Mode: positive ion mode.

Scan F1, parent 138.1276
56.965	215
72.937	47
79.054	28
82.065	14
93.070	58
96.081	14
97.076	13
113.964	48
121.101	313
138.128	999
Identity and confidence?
Composition C9H16N+; not identified further. It comes off at 33 s.
Annotated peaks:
m/z 138.128 precursor
m/z 121.101 C9H13+ loss of NH3
m/z 96.081 C6H10N+ loss of C3H6
m/z 93.070 C7H9+ loss of C2H7N
m/z 82.065 C5H8N+ loss of C4H8
m/z 79.054 C6H7+ loss of C3H9N

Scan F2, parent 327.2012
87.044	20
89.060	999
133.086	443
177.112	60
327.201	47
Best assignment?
Composition C14H31O8+; not identified further. Likely class: Organooxygen compounds. It comes off at 134 s.
Annotated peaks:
m/z 327.201 precursor
m/z 177.112 C8H17O4+
m/z 133.086 C6H13O3+
m/z 89.060 C4H9O2+

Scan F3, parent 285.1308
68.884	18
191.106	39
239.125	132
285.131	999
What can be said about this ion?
Composition C12H22NaO6+; not identified further. It comes off at 242 s.
Annotated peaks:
m/z 285.131 precursor
m/z 239.125 C11H20NaO4+ loss of CH2O2
m/z 191.106 C12H15O2+ loss of H7NaO4

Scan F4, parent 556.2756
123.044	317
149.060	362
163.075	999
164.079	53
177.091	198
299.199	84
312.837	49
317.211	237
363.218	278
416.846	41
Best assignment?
Composition C27H42NO11+; not identified further. It comes off at 272 s.
Annotated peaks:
m/z 363.218 C24H29NO2+•
m/z 317.211 C20H29O3+
m/z 299.199 C20H27O2+
m/z 177.091 C11H13O2+
m/z 163.075 C10H11O2+
m/z 149.060 C9H9O2+
m/z 123.044 C7H7O2+

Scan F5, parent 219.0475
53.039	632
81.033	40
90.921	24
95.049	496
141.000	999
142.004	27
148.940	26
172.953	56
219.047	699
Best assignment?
Composition C12H11O2S+; not identified further. Likely class: Benzene and substituted derivatives. It comes off at 284 s.
Annotated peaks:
m/z 219.047 precursor
m/z 141.000 C6H5O2S+ loss of C6H6
m/z 95.049 C6H7O+
m/z 53.039 C4H5+

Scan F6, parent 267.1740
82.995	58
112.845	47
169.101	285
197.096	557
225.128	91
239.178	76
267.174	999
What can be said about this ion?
Composition C19H23O+; not identified further. It comes off at 292 s.
Annotated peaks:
m/z 267.174 precursor
m/z 239.178 C18H23+ loss of CO
m/z 225.128 C16H17O+ loss of C3H6
m/z 197.096 C14H13O+ loss of C5H10
m/z 169.101 C13H13+ loss of C6H10O

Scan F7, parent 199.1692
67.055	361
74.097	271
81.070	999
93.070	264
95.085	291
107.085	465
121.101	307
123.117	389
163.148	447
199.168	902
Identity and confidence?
Composition C12H23O2+; not identified further. It comes off at 293 s.
Annotated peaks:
m/z 199.168 precursor
m/z 163.148 C12H19+ loss of 2 H2O
m/z 123.117 C9H15+ loss of C3H8O2
m/z 121.101 C9H13+ loss of C3H10O2
m/z 107.085 C8H11+ loss of C4H12O2
m/z 95.085 C7H11+
m/z 93.070 C7H9+
m/z 81.070 C6H9+
m/z 67.055 C5H7+

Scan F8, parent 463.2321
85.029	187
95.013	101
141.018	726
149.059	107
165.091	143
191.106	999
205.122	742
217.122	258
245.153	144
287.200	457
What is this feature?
Composition C25H35O8+; not identified further. It comes off at 310 s.
Annotated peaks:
m/z 287.200 C19H27O2+
m/z 245.153 C16H21O2+
m/z 217.122 C14H17O2+
m/z 205.122 C13H17O2+
m/z 191.106 C12H15O2+
m/z 165.091 C10H13O2+
m/z 149.059 C9H9O2+
m/z 141.018 C6H5O4+
m/z 95.013 C5H3O2+
m/z 85.029 C4H5O2+

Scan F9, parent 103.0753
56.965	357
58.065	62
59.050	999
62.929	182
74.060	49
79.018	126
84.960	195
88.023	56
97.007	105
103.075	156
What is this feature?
Composition C5H11O2+; not identified further. It comes off at 345 s.
Annotated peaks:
m/z 103.075 precursor
m/z 59.050 C3H7O+ loss of C2H4O
Possible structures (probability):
2-(2-Methoxyethoxy)ethanol, COCCOCCO as [M+H-H2O]+: 0.14
2,4-Dimethyl-1,3-dioxolane, CC1COC(C)O1 as [M+H]+: 0.07
other: 0.79

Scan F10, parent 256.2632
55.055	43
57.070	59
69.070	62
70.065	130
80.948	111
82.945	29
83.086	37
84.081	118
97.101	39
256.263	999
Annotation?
Composition C16H34NO+; not identified further. It comes off at 511 s.
Annotated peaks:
m/z 256.263 precursor
m/z 97.101 C7H13+
m/z 84.081 C5H10N+
m/z 83.086 C6H11+
m/z 70.065 C4H8N+
m/z 69.070 C5H9+
m/z 57.070 C4H9+
m/z 55.055 C4H7+

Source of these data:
Species: Homo sapiens
Instrument: Q Exactive
This injection: sampling clock time: 5:20; time: Visit2; clinical group: sleep deprivation; extract: methanol-water (4:1); method: C18 positive mode Q Exactive; material: blood plasma
Project: ONR Primary - Human-Plasma
